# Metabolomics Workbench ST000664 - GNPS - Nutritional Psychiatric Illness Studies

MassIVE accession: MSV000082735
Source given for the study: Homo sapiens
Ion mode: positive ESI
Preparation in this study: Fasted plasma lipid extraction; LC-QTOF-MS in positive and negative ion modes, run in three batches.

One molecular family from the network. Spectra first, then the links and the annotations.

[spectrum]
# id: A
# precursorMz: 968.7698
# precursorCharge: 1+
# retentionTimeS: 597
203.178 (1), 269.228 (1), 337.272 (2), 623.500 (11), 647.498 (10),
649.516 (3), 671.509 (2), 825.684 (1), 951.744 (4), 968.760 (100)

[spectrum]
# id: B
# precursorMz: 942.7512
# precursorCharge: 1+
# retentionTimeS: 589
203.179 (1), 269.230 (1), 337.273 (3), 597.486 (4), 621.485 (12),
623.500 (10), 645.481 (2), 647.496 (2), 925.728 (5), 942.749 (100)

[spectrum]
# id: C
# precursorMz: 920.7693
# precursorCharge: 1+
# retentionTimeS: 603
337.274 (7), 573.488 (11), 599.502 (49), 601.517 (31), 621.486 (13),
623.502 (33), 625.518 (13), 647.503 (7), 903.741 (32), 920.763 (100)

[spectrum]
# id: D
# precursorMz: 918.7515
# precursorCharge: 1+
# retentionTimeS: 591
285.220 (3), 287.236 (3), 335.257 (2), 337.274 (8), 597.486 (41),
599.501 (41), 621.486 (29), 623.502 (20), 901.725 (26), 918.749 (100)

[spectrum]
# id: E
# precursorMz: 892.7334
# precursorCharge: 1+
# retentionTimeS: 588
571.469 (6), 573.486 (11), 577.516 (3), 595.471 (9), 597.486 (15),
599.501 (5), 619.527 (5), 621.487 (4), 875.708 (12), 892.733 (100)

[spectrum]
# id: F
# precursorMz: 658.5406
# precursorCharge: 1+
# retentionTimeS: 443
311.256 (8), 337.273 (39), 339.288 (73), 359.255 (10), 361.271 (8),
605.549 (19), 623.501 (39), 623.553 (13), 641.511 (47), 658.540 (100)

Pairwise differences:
D to C: +2.018, +H2
D to B: +24.000, +C2
D to A: +50.018, +C4H2
E to D: +26.018, +C2H2
F to D: +260.211, +C18H28O

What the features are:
D: Lipid: TG 56:9 (C59H96O6, [M+NH4]+).
C: Main product ions: 903.741 C59H99O6+, 623.502 C41H67O4+, 599.502 C39H67O4+. [M+NH4]+ of TG 56:8, C59H98O6 (rule-based lipid annotation).
B: C61H100NO6+; most likely C61H96O6 as [M+NH4]+. No structure assigned.
A: triacylglycerol; TG 60:12; C63H98O6; [M+NH4]+.
E: Level 3: TG 54:8 | C57H94O6 | [M+NH4]+.
F: [M+NH4]+ of DG 38:6, C41H68O5 (rule-based lipid annotation).
